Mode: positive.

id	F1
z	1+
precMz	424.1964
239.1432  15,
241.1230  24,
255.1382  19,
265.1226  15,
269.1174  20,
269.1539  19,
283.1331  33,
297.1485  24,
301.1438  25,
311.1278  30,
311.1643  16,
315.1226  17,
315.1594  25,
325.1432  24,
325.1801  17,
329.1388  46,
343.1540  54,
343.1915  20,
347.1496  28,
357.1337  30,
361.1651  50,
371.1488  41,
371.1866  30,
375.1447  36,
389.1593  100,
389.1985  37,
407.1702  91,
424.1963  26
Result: Likely formula C21H26O8 ([M+NH4]+, ion C21H30NO8+). (p = 0.95). Observed at 370 s.
Assigned peaks: 239.1432 = C17H19O+ | 241.1230 = C16H17O2+ | 255.1382 = C17H19O2+ | 265.1226 = C18H17O2+ | 269.1539 = C18H21O2+ | 283.1331 = C18H19O3+ | 297.1485 = C19H21O3+ | 301.1438 = C18H21O4+ | 311.1278 = C19H19O4+ | 311.1643 = C20H23O3+ | 315.1226 = C18H19O5+ | 315.1594 = C19H23O4+ | 325.1432 = C20H21O4+ (CH9NO4 lost) | 329.1388 = C19H21O5+ (C2H9NO3 lost) | 343.1540 = C20H23O5+ (CH7NO3 lost) | 347.1496 = C19H23O6+ (C2H7NO2 lost) | 357.1337 = C20H21O6+ (CH9NO2 lost) | 361.1651 = C20H25O6+ (CH5NO2 lost) | 371.1488 = C21H23O6+ (2 H2O + NH3 lost) | 375.1447 = C20H23O7+ (CH7NO lost) | 389.1593 = C21H25O7+ (H2O + NH3 lost) | 407.1702 = C21H27O8+ (NH3 lost) | 424.1963 = C21H30NO8+ (precursor)

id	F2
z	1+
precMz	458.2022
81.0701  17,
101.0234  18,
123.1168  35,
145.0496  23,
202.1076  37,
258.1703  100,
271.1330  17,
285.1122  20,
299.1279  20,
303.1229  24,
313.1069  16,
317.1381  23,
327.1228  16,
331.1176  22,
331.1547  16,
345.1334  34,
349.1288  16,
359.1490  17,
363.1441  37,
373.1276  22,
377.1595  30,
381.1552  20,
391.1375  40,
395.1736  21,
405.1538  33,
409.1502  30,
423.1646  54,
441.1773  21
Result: Composition C21H32NO10+; not identified further. (p = 0.99). Observed at 358 s.
Assigned peaks: 81.0701 = C6H9+ | 101.0234 = C4H5O3+ | 123.1168 = C9H15+ | 145.0496 = C6H9O4+ | 202.1076 = C9H16NO4+ | 258.1703 = C13H24NO4+ | 299.1279 = C18H19O4+ | 313.1069 = C18H17O5+ | 317.1381 = C18H21O5+ | 327.1228 = C19H19O5+ | 331.1176 = C18H19O6+ | 331.1547 = C19H23O5+ | 345.1334 = C19H21O6+ | 349.1288 = C18H21O7+ | 359.1490 = C20H23O6+ (CH9NO4 lost) | 363.1441 = C19H23O7+ (C2H9NO3 lost) | 373.1276 = C20H21O7+ (CH11NO3 lost) | 377.1595 = C20H25O7+ (CH7NO3 lost) | 381.1552 = C19H25O8+ (C2H7NO2 lost) | 405.1538 = C21H25O8+ (2 H2O + NH3 lost) | 409.1502 = C20H25O9+ (CH7NO lost) | 423.1646 = C21H27O9+ (H2O + NH3 lost) | 441.1773 = C21H29O10+ (NH3 lost)

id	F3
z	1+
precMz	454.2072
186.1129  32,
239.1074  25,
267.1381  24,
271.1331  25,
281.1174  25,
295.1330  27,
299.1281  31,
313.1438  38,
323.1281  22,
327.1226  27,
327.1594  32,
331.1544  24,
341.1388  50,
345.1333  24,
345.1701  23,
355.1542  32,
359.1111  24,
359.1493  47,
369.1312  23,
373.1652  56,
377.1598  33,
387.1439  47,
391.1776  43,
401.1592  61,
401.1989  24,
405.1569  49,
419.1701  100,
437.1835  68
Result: Composition C22H32NO9+; not identified further. (p = 1.00). Observed at 366 s.
Assigned peaks: 186.1129 = C9H16NO3+ | 239.1074 = C16H15O2+ | 271.1331 = C17H19O3+ | 295.1330 = C19H19O3+ | 313.1438 = C19H21O4+ | 323.1281 = C20H19O4+ | 327.1226 = C19H19O5+ | 327.1594 = C20H23O4+ | 331.1544 = C19H23O5+ | 341.1388 = C20H21O5+ | 345.1333 = C19H21O6+ | 345.1701 = C20H25O5+ | 355.1542 = C21H23O5+ (CH9NO4 lost) | 359.1493 = C20H23O6+ (C2H9NO3 lost) | 373.1652 = C21H25O6+ (CH7NO3 lost) | 377.1598 = C20H25O7+ (C2H7NO2 lost) | 387.1439 = C21H23O7+ (CH9NO2 lost) | 401.1592 = C22H25O7+ (2 H2O + NH3 lost) | 419.1701 = C22H27O8+ (H2O + NH3 lost)

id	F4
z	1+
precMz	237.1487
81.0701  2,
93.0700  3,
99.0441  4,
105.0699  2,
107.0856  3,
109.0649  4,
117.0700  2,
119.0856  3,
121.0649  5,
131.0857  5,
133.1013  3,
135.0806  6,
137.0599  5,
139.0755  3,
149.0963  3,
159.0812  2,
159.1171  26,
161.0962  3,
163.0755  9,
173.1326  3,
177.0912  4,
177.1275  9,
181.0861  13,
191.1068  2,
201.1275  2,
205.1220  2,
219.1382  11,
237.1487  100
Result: Likely formula C14H20O3 ([M+H]+, ion C14H21O3+). (p = 0.90). Observed at 362 s.
Assigned peaks: 81.0701 = C6H9+ | 93.0700 = C7H9+ | 99.0441 = C5H7O2+ | 105.0699 = C8H9+ | 107.0856 = C8H11+ | 109.0649 = C7H9O+ | 117.0700 = C9H9+ | 119.0856 = C9H11+ | 121.0649 = C8H9O+ | 131.0857 = C10H11+ | 133.1013 = C10H13+ | 135.0806 = C9H11O+ | 137.0599 = C8H9O2+ | 139.0755 = C8H11O2+ (C6H10O lost) | 149.0963 = C10H13O+ (C4H8O2 lost) | 159.0812 = C11H11O+ (C3H10O2 lost) | 159.1171 = C12H15+ (C2H6O3 lost) | 161.0962 = C11H13O+ (C3H8O2 lost) | 163.0755 = C10H11O2+ (C4H10O lost) | 173.1326 = C13H17+ (CH2O2 + H2O lost) | 177.0912 = C11H13O2+ (C3H8O lost) | 177.1275 = C12H17O+ (C2H4O2 lost) | 181.0861 = C10H13O3+ (C4H8 lost) | 191.1068 = C12H15O2+ (C2H6O lost) | 201.1275 = C14H17O+ (2 H2O lost) | 205.1220 = C13H17O2+ (CH4O lost) | 219.1382 = C14H19O2+ (H2O lost) | 237.1487 = C14H21O3+ (precursor)

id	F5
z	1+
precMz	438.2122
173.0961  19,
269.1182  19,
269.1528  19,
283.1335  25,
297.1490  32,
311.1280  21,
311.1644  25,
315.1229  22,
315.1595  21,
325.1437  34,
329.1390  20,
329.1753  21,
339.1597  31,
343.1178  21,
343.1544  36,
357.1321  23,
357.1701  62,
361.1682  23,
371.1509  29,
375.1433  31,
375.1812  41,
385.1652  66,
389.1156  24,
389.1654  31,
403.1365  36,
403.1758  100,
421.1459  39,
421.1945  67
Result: Likely formula C22H28O8 ([M+NH4]+, ion C22H32NO8+). (p = 0.95). Observed at 364 s.
Assigned peaks: 173.0961 = C12H13O+ | 297.1490 = C19H21O3+ | 311.1280 = C19H19O4+ | 311.1644 = C20H23O3+ | 315.1595 = C19H23O4+ | 325.1437 = C20H21O4+ | 329.1390 = C19H21O5+ | 329.1753 = C20H25O4+ | 339.1597 = C21H23O4+ (CH9NO4 lost) | 343.1178 = C19H19O6+ (C3H13NO2 lost) | 343.1544 = C20H23O5+ (C2H9NO3 lost) | 357.1701 = C21H25O5+ (CH7NO3 lost) | 375.1433 = C20H23O7+ (C2H9NO lost) | 375.1812 = C21H27O6+ (CH5NO2 lost) | 385.1652 = C22H25O6+ (2 H2O + NH3 lost) | 403.1758 = C22H27O7+ (H2O + NH3 lost)

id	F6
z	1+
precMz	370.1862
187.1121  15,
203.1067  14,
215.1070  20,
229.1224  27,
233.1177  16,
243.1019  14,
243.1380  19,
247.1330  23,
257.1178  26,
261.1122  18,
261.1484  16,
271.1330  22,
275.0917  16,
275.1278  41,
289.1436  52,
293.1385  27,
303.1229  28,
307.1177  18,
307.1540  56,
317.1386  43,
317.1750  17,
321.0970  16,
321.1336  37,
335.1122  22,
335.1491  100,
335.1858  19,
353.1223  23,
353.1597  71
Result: Likely formula C18H24O7 ([M+NH4]+, ion C18H28NO7+). (p = 1.00). Observed at 358 s.
Assigned peaks: 187.1121 = C13H15O+ | 203.1067 = C13H15O2+ | 229.1224 = C15H17O2+ | 233.1177 = C14H17O3+ | 243.1019 = C15H15O3+ | 243.1380 = C16H19O2+ | 247.1330 = C15H19O3+ | 257.1178 = C16H17O3+ | 261.1122 = C15H17O4+ | 261.1484 = C16H21O3+ | 271.1330 = C17H19O3+ (CH9NO4 lost) | 275.0917 = C15H15O5+ (C3H13NO2 lost) | 275.1278 = C16H19O4+ (C2H9NO3 lost) | 289.1436 = C17H21O4+ (CH7NO3 lost) | 293.1385 = C16H21O5+ (C2H7NO2 lost) | 303.1229 = C17H19O5+ (CH9NO2 lost) | 307.1177 = C16H19O6+ (C2H9NO lost) | 307.1540 = C17H23O5+ (CH5NO2 lost) | 317.1386 = C18H21O5+ (2 H2O + NH3 lost) | 321.1336 = C17H21O6+ (CH7NO lost) | 335.1491 = C18H23O6+ (H2O + NH3 lost) | 353.1597 = C18H25O7+ (NH3 lost)

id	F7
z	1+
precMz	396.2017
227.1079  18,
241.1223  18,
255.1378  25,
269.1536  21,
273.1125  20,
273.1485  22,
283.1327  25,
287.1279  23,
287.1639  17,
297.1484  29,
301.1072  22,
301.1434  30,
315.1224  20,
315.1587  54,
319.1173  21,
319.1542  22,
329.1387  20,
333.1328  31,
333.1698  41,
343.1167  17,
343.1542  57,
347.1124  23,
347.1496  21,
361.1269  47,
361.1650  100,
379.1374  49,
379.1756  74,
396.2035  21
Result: Likely formula C20H26O7 ([M+NH4]+, ion C20H30NO7+). (p = 0.96). Observed at 358 s.
Assigned peaks: 255.1378 = C17H19O2+ | 269.1536 = C18H21O2+ | 273.1485 = C17H21O3+ | 283.1327 = C18H19O3+ | 287.1279 = C17H19O4+ | 287.1639 = C18H23O3+ | 297.1484 = C19H21O3+ (CH9NO4 lost) | 301.1072 = C17H17O5+ (C3H13NO2 lost) | 301.1434 = C18H21O4+ (C2H9NO3 lost) | 315.1224 = C18H19O5+ (C2H11NO2 lost) | 315.1587 = C19H23O4+ (CH7NO3 lost) | 319.1173 = C17H19O6+ (C3H11NO lost) | 319.1542 = C18H23O5+ (C2H7NO2 lost) | 329.1387 = C19H21O5+ (CH9NO2 lost) | 333.1328 = C18H21O6+ (C2H9NO lost) | 333.1698 = C19H25O5+ (CH5NO2 lost) | 343.1542 = C20H23O5+ (2 H2O + NH3 lost) | 347.1496 = C19H23O6+ (CH7NO lost) | 361.1650 = C20H25O6+ (H2O + NH3 lost) | 379.1756 = C20H27O7+ (NH3 lost) | 396.2035 = C20H30NO7+ (precursor)

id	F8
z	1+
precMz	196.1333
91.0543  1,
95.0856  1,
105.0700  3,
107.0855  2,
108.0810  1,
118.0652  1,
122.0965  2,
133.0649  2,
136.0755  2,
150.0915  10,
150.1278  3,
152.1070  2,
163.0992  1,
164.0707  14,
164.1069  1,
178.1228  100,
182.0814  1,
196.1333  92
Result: Level 3: related to the [M+H]+ ion of Dimetofrine, CNCC(O)c1cc(OC)c(O)c(OC)c1, with -O2 (-31.9898 Da). (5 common, 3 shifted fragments) Ion C11H18NO2+, neutral C11H17NO2. Likely change: two oxygens fewer. Treat the relationship as a lead only. Observed at 354 s.
Assigned peaks: 91.0543 = C7H7+ | 105.0700 = C8H9+ (C3H9NO2 lost) | 118.0652 = C8H8N+ (C3H10O2 lost) | 136.0755 = C8H10NO+ (C3H8O lost) | 150.0915 = C9H12NO+ (C2H6O lost) | 178.1228 = C11H16NO+ (H2O lost) | 196.1333 = C11H18NO2+ (precursor)

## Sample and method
Source given for the study: Ocean Environmental Samples
Instrument: Q Exactive
This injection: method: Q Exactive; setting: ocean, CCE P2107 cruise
Title: 220420 CCEP2107JA EnvMetabOrbi
